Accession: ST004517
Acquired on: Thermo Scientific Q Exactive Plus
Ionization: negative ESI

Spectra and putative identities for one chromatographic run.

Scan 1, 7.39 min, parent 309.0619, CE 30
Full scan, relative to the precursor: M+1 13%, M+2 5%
> 71.0138 17 [C3H3O2-];
> 78.9790 1;
> 115.0038 8 [C4H3O4- (piece *C(CC(=O)O)C(=O)O)];
> 117.0344 4 [C8H5O-];
> 134.0373 38 [C8H6O2-•];
> 149.0606 7 [C9H9O2- (piece *C=Cc1ccc(O)c(OC)c1)];
> 178.0272 4;
> 193.0504 100 [C10H9O4- (piece *OC(=O)C=Cc1ccc(O)c(OC)c1)];
> 194.0544 4;
> 203.0101 2;
> 215.7967 2;
> 228.2686 2;
> 229.0873 3
Interpretation: Putatively feruloyl malate (C14H14O8, [M-H]-): COc1cc(C=CC(=O)OC(CC(=O)O)C(=O)O)ccc1O. Class: Phenylpropanoids and polyketides / Cinnamic acids and derivatives.

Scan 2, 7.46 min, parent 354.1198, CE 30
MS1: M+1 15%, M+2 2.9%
> 59.0140 2;
> 84.0215 7;
> 87.0087 13 [C3H3O3-];
> 103.0038 2;
> 115.0036 70 [C4H3O4-];
> 116.0505 7 [C8H6N-];
> 130.0876 3;
> 158.0614 4 [C10H8NO-];
> 188.0721 4 [C11H10NO2-];
> 193.0352 100 [C6H9O7-];
> 194.0398 3;
> 204.0665 13 [C11H10NO3-];
> 279.7437 1;
> 324.1086 14 [C15H18NO7- loss of CH2O];
> 324.1407 2;
> 354.1198 21 [C16H20NO8- precursor]
Interpretation: Formula C16H21NO8 ([M-H]-), rings plus double bonds: 7. No structure assigned.

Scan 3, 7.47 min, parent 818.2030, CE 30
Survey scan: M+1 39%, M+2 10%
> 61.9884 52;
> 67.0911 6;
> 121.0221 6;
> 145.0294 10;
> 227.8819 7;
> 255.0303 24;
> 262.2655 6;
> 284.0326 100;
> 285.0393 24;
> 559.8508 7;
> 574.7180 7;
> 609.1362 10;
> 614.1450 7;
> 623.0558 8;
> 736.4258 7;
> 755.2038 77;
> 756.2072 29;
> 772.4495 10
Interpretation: Unassigned.

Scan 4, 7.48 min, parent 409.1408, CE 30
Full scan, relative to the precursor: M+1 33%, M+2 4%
> 61.9883 5;
> 72.9931 3;
> 108.8902 1;
> 108.9971 1;
> 116.0506 3;
> 140.0536 2;
> 142.0663 3;
> 158.0612 10 [C10H8NO-];
> 169.1237 1;
> 171.1756 1;
> 186.0554 8 [C11H8NO2-];
> 204.0666 100 [C11H10NO3-];
> 205.0704 3
Interpretation: The ion is C22H21N2O6-. Class: Indoles and derivatives.

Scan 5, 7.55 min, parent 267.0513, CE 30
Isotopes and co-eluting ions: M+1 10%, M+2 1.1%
> 121.0293 79 [C7H5O2-];
> 122.0325 2;
> 139.0487 2;
> 182.8484 2;
> 198.9393 2;
> 209.0454 100 [C10H9O5- loss of C2H2O2];
> 210.0488 2
Interpretation: Likely formula C12H12O7 ([M-H]-, ion C12H11O7-). Class: Benzene and substituted derivatives.
Candidates for C12H12O7 [M-H]-, with the chance of each: 0.14 O=C(O)COC(=O)c1ccc(C(=O)OCCO)cc1 (in silico); 0.86 other

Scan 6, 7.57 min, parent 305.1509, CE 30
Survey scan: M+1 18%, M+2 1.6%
> 59.0139 4;
> 74.0247 2;
> 83.9739 2;
> 93.8885 2;
> 108.0451 4;
> 124.0765 37 [C7H10NO-];
> 125.0241 13 [C6H5O3-];
> 136.0765 100 [C8H10NO-];
> 137.0800 4;
> 138.0910 2;
> 168.0663 38 [C8H10NO3-];
> 180.0664 27 [C9H10NO3-];
> 183.0298 7;
> 287.0592 2;
> 305.1501 17 [C16H21N2O4- precursor]
Interpretation: The ion is C16H21N2O4-.

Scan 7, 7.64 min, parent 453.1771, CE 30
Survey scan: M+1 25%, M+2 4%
> 59.0137 9 [C2H3O2-];
> 68.0040 11;
> 68.0087 4;
> 71.0136 9 [C3H3O2-];
> 75.0085 6 [C2H3O3-];
> 85.0295 20 [C4H5O2-];
> 95.0137 6 [C5H3O2-];
> 99.0085 6 [C4H3O3-];
> 99.0450 5 [C5H7O2-];
> 113.0243 32 [C5H5O3-];
> 117.0189 4 [C4H5O4-];
> 150.0688 7 [C9H10O2-•];
> 175.0247 7 [C6H7O6-];
> 193.0503 4;
> 233.1548 27 [C15H21O2-];
> 276.1367 6 [C16H20O4-•];
> 277.1449 10 [C16H21O4-];
> 453.1765 100 [C22H29O10- precursor]
Interpretation: [M-H]- of C22H30O10. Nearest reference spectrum alpha-CEHC glucuronide, C(=O)(O)C1OC(Oc2c(C)c(C)c3c(c2C)CCC(C)(CCC(=O)O)O3)C(O)C(O)C1O; the fit is partial, so an isomer is as likely. Class: Organic oxygen compounds > Organooxygen compounds.

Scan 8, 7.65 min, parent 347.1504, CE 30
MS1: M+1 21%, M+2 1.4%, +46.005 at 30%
> 109.0292 2 [C6H5O2-];
> 122.0371 15 [C7H6O2-•];
> 123.0448 1 [C7H7O2-];
> 135.0450 2 [C8H7O2-];
> 137.0244 1 [C7H5O3-];
> 147.0453 1 [C9H7O2-];
> 154.0266 1;
> 162.0683 1;
> 165.0557 18 [C9H9O3-];
> 178.0263 1;
> 178.0630 1;
> 179.0711 4 [C10H11O3-];
> 257.0819 1 [C15H13O4- loss of C4H10O2];
> 283.9816 1;
> 299.1280 1 [C18H19O4- loss of CH4O2];
> 317.1389 2 [C18H21O5- loss of CH2O];
> 332.1259 3 [C18H20O6-•];
> 347.1499 100 [C19H23O6- precursor]
Interpretation: The ion is C19H23O6-. Class: Dibenzylbutane lignans.

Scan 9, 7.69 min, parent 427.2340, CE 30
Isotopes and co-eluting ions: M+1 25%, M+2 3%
> 80.9091 4;
> 114.8588 4;
> 137.9632 4;
> 149.1184 5 [C7H17O3-];
> 191.0565 4 [C7H11O6-];
> 268.7450 5;
> 351.2181 58 [C20H31O5- loss of C2H4O3];
> 381.2285 84 [C21H33O6- loss of CH2O2];
> 382.2319 6;
> 424.4839 4;
> 427.2340 100 [C22H35O8- precursor]
Interpretation: The ion is C22H35O8-. Class: Steroids and steroid derivatives.

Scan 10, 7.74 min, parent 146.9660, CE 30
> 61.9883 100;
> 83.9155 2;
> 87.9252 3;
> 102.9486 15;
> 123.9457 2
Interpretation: Not annotated.

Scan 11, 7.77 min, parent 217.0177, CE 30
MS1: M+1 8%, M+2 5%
> 79.9573 20;
> 80.9650 5 [HO3S-];
> 124.8911 4;
> 137.0607 100 [C8H9O2- loss of SO3];
> 138.0639 3;
> 188.8948 5;
> 217.0176 79 [C8H9O5S- precursor]
Interpretation: Likely formula C8H10O5S ([M-H]-, ion C8H9O5S-). Class: Organic sulfuric acids and derivatives.
Candidates for C8H10O5S [M-H]-, with the chance of each: 0.39 2-methoxy-4-methylphenol sulfate, COc1cc(C)ccc1OS(=O)(=O)O; 0.61 other

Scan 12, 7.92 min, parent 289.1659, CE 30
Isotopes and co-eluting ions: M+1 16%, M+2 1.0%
> 51.9386 1;
> 89.9468 1;
> 93.1020 1;
> 96.9598 5;
> 125.0973 3 [C8H13O-];
> 135.9736 2;
> 137.9974 2;
> 171.1028 7 [C9H15O3-];
> 176.9677 1;
> 209.1547 9 [C13H21O2- loss of CH4O4];
> 227.0682 1;
> 227.1654 20 [C13H23O3- loss of CH2O3];
> 245.1761 6 [C13H25O4- loss of CO2];
> 253.1444 3 [C14H21O4- loss of 2 H2O];
> 271.1554 17 [C14H23O5- loss of H2O];
> 289.1656 100 [C14H25O6- precursor]
Interpretation: Likely formula C14H26O6 ([M-H]-, ion C14H25O6-). Class: Fatty Acyls.
Candidates for C14H26O6 [M-H]-, with the chance of each: 0.43 5,6-dihydroxytetradecanedioic acid, O=C(O)CCCCCCCC(O)C(O)CCCC(=O)O; 0.57 other
